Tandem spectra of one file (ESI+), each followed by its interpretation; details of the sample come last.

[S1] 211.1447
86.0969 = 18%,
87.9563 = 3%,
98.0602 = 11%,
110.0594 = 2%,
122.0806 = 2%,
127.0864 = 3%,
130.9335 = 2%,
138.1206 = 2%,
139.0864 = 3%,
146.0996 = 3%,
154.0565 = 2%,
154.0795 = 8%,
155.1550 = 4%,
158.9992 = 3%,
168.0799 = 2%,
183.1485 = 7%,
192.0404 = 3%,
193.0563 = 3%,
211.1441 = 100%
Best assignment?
Ion formula C11H19N2O2+; adduct and structure open. Class: Carboxylic acids and derivatives. Confidence 0.98. Retention time: 331 s.
Possible structures for C11H18N2O2 [M+H]+ (probability): CCCCC1NC(=O)C2CCCN2C1=O: 0.14; Cyclo(proline-leucine), CC(C)CC1NC(=O)C2CCCN2C1=O: 0.08; something else: 0.78
Peak assignments: m/z 211.1441 precursor; m/z 183.1485 C10H19N2O+; m/z 155.1550 C9H19N2+; m/z 139.0864 C7H11N2O+; m/z 127.0864 C6H11N2O+; m/z 110.0594 C6H8NO+; m/z 98.0602 C5H8NO+; m/z 86.0969 C5H12N+

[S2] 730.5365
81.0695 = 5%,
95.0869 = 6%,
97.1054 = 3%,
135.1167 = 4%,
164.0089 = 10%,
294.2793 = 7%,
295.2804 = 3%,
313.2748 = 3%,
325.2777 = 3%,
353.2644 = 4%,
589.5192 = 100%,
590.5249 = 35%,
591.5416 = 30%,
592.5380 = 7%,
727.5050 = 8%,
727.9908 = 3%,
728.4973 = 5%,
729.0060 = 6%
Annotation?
[M+H]+ of PE 35:2, C40H76NO8P (rule-based lipid annotation). Retention time: 486 s.
Peak assignments: m/z 589.5192 C38H69O4+; m/z 294.2793 C19H36NO+; m/z 81.0695 C6H9+

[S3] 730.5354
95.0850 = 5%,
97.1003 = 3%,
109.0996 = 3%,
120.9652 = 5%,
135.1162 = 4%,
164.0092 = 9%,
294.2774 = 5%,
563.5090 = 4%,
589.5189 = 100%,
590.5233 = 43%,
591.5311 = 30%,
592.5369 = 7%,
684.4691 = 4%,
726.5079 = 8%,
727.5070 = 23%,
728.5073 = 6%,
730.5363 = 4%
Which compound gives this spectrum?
Not annotated. Retention time: 449 s.

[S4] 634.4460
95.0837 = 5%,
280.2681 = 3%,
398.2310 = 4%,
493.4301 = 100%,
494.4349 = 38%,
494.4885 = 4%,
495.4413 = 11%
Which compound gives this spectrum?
Level 3: PE 28:1 | C33H64NO8P | [M+H]+. Retention time: 454 s.
Peak assignments: m/z 398.2310 C17H37NO7P+

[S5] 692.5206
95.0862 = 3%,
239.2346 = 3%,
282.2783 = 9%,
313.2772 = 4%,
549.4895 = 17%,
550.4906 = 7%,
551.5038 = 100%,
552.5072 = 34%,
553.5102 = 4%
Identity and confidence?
Lipid: PE 32:0 (C37H74NO8P, [M+H]+). Retention time: 484 s.
Peak assignments: m/z 551.5038 C35H67O4+; m/z 549.4895 C35H65O4+; m/z 282.2783 C18H36NO+

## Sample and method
Sample origin: Escherichia coli
Instrument: maXis 4G
Preparation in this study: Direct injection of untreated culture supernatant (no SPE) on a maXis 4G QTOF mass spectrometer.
Material: culture supernatant
Method: direct injection, maXis 4G
Setting: American Gut bloom isolates
Extract: untreated, no SPE
Project: AMG Bloom Attack untreated supernatant
Repository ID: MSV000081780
